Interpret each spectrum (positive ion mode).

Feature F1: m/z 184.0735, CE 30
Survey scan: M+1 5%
pk 184.074 100 <C5H15NO4P+ precursor>
pk 86.097 35 <C5H12N+ loss of H3PO4>
pk 125.000 22 <C2H6O4P+ loss of C3H9N>
pk 60.081 8 <C3H10N+ loss of C2H5O4P>
pk 104.107 1
-> The ion is C5H15NO4P+. Observed at 564 s.

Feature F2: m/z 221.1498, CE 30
pk 72.081 100 <C4H10N+ loss of C5H11NO4>
pk 221.150 54 <C9H21N2O4+ precursor>
pk 186.113 30 <C9H16NO3+ loss of H2O + NH3>
pk 204.123 25 <C9H18NO4+ loss of NH3>
pk 168.102 19 <C9H14NO2+ loss of 2 H2O + NH3>
pk 185.129 15 <C9H17N2O2+ loss of 2 H2O>
pk 203.139 13 <C9H19N2O3+ loss of H2O>
pk 70.065 8 <C4H8N+ loss of C5H13NO4>
pk 144.102 5 <C7H14NO2+ loss of C2H7NO2>
pk 89.107 3
pk 126.091 3
pk 143.118 3
pk 150.091 2
pk 84.081 2
pk 132.066 2
-> The ion is C9H21N2O4+. Observed at 565 s.

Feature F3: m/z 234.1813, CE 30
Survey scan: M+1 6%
pk 234.182 100 <C10H24N3O3+ precursor>
pk 217.155 38 <C10H21N2O3+ loss of NH3>
pk 72.081 31 <C4H10N+ loss of C6H14N2O3>
pk 146.081 21 <C6H12NO3+ loss of C4H12N2>
pk 160.097 7 <C7H14NO3+ loss of C3H10N2>
pk 163.108 6 <C6H15N2O3+ loss of C4H9N>
pk 58.065 3 <C3H8N+ loss of C7H16N2O3>
pk 112.112 2 <C7H14N+ loss of C3H10N2O3>
pk 177.124 2 <C7H17N2O3+ loss of C3H7N>
pk 118.050 1 <C4H8NO3+ loss of C6H16N2>
pk 129.138 1 <C7H17N2+ loss of C3H7NO3>
-> Level 3: related to the [M+H]+ ion of 3-hydroxypropionyl spermidine, NCCCNCCCCNC(=O)CCO, with +O (+15.9949 Da). Formula C10H23N3O3, [M+H]+. Most simply an extra oxygen (hydroxylated or oxidized form), position undetermined. Observed at 565 s.

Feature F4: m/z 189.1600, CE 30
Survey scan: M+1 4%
pk 130.086 100 <C6H12NO2+ loss of C3H9N>
pk 189.160 91 <C9H21N2O2+ precursor>
pk 84.081 78 <C5H10N+ loss of C4H11NO2>
pk 60.081 50 <C3H10N+ loss of C6H11NO2>
pk 116.071 5 <C5H10NO2+ loss of C4H11N>
pk 74.071 4
pk 70.065 4 <C4H8N+ loss of C5H13NO2>
pk 144.138 3
pk 144.113 2
-> The ion is C9H21N2O2+. Observed at 565 s.

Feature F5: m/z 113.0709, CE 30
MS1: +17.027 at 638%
pk 113.071 100 <C5H9N2O+ precursor>
pk 85.076 32 <C4H9N2+ loss of CO>
pk 68.050 20 <C4H6N+ loss of CH3NO>
pk 70.065 8 <C4H8N+ loss of HNCO>
pk 56.050 7 <C3H6N+ loss of C2H3NO>
pk 96.044 4 <C5H6NO+ loss of NH3>
pk 95.060 4 <C5H7N2+ loss of H2O>
pk 96.081 3
pk 83.060 1
pk 71.069 1
pk 58.028 1
pk 67.961 1
-> C5H9N2O+; most likely C5H8N2O as [M+H]+. No structure assigned. Observed at 565 s.
Possible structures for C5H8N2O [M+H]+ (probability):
3-iminopiperidin-2-one, N=C1CCCNC1=O, p=0.45
O=C1NCCC2NC12 (in silico), p=0.04
2,6-diazabicyclo[3.2.0]heptan-7-one, O=C1NC2CCNC12, p=0.03
not listed, p=0.48

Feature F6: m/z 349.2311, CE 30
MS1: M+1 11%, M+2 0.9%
pk 175.119 100 <C6H15N4O2+ loss of C6H14N4O2>
pk 60.056 5
pk 116.071 5 <C5H10NO2+>
pk 70.065 3
pk 158.093 2
-> The ion is C12H29N8O4+. Likely class: Carboxylic acids and derivatives. Observed at 566 s.

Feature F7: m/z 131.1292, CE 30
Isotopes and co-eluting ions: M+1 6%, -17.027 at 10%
pk 72.081 100 <C4H10N+ loss of CH5N3>
pk 60.056 38
pk 114.103 27 <C5H12N3+ loss of NH3>
pk 131.129 16 <C5H15N4+ precursor>
pk 97.076 5
-> The ion is C5H15N4+. Observed at 566 s.

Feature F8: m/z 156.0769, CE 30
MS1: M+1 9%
pk 110.071 100 <C5H8N3+ histidine immonium>
pk 156.077 28 <C6H10N3O2+ precursor>
pk 95.060 6 <C5H7N2+ loss of CH3NO2>
pk 83.060 3
-> C6H9N3O2, seen as [M+H]+; assigned to histidine, NC(Cc1c[nH]cn1)C(=O)O. Observed at 566 s.
Possible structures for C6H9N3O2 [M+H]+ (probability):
histidine, NC(Cc1c[nH]cn1)C(=O)O, p=0.91
not listed, p=0.09

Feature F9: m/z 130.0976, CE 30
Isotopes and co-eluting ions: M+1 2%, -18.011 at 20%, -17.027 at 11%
pk 70.065 100 <C4H8N+ loss of CH4N2O>
pk 71.049 93 <C4H7O+ loss of CH5N3>
pk 130.098 91 <C5H12N3O+ precursor>
pk 84.044 77 <C4H6NO+ loss of CH6N2>
pk 60.056 55
pk 88.076 10 <C4H10NO+ loss of CH2N2>
pk 84.081 6
pk 112.087 2
-> The ion is C5H12N3O+. Possibly formed in the source. Observed at 566 s.

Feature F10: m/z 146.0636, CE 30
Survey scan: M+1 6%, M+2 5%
pk 146.064 100 <C6H12NOS+ precursor>
pk 61.011 95 <C2H5S+ loss of C4H7NO>
pk 101.042 84 <C5H9S+ loss of CH3NO>
pk 55.055 78 <C4H7+ loss of C2H5NOS>
pk 82.065 78 <C5H8N+ loss of CH4OS>
pk 87.026 71 <C4H7S+ loss of C2H5NO>
pk 98.060 50 <C5H8NO+ loss of CH4S>
pk 65.006 32 <CH5OS+ loss of C5H7N>
pk 81.034 29 <C5H5O+ loss of CH7NS>
pk 129.037 27 <C6H9OS+ loss of NH3>
pk 70.065 16 <C4H8N+ loss of C2H4OS>
pk 75.027 14 <C3H7S+ loss of C3H5NO>
pk 58.995 9 <C2H3S+ loss of C4H9NO>
pk 86.060 6 <C4H8NO+ loss of C2H4S>
pk 111.025 6
-> The ion is C6H12NOS+. Observed at 568 s.

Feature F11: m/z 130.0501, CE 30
pk 71.049 100 <C4H7O+ loss of CHNO2>
pk 70.065 99
pk 84.045 98 <C4H6NO+ loss of CH2O2>
pk 84.081 75
pk 60.056 59
pk 130.050 21 <C5H8NO3+ precursor>
pk 88.076 13
pk 56.050 2
pk 85.029 2
-> The ion is C5H8NO3+. Observed at 568 s.
Possible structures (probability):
Pyroglutamic acid, O=C1CCC(C(=O)O)N1 as [M+H]+, p=0.21
glutamic acid, NC(CCC(=O)O)C(=O)O as [M+H-H2O]+, p=0.13
4-Oxoproline, O=C1CNC(C(=O)O)C1 as [M+H]+, p=0.05
not listed, p=0.61

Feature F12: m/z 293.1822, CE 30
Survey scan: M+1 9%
pk 293.182 100 <C11H25N4O5+ precursor>
pk 114.103 47 <C5H12N3+ loss of C6H13NO5>
pk 143.129 31 <C6H15N4+ loss of C5H10O5>
pk 173.140 22 <C7H17N4O+ loss of C4H8O4>
pk 257.161 20 <C11H21N4O3+ loss of 2 H2O>
pk 84.081 18 <C5H10N+>
pk 216.123 13 <C10H18NO4+ loss of CH7N3O>
pk 131.129 12 <C5H15N4+ loss of C6H10O5>
pk 70.065 11 <C4H8N+>
pk 234.134 11 <C10H20NO5+ loss of CH5N3>
pk 112.087 7 <C5H10N3+ loss of C6H15NO5>
pk 72.081 7 <C4H10N+>
pk 60.056 5
pk 275.171 3 <C11H23N4O4+ loss of H2O>
pk 144.102 3 <C7H14NO2+ loss of C4H11N3O3>
pk 198.112 3 <C10H16NO3+ loss of CH9N3O2>
pk 97.076 3 <C5H9N2+ loss of C6H16N2O5>
pk 209.140 2
pk 118.086 1
pk 203.151 1
pk 214.778 1
pk 126.103 1
-> C11H25N4O5+; most likely C11H24N4O5 as [M+H]+. No structure assigned. Likely class: Organooxygen compounds. Observed at 568 s.
Possible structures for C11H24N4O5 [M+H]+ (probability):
NC(N)=NCCCCNCC(=O)C(O)C(O)C(O)CO (in silico), p=0.10
NC(N)=NCCCCNC(C=O)C(O)C(O)C(O)CO (in silico), p=0.05
NC(N)=NCCCCNCC1(O)OCC(O)C(O)C1O (in silico), p=0.03
not listed, p=0.82

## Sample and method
Source: Arabidopsis thaliana
MS platform: Thermo Q Exactive HF hybrid Orbitrap
Run details: material: plant tissue; method: HILIC amide, positive mode
Study: Arabidopsis Nit1 knockout metabolomics
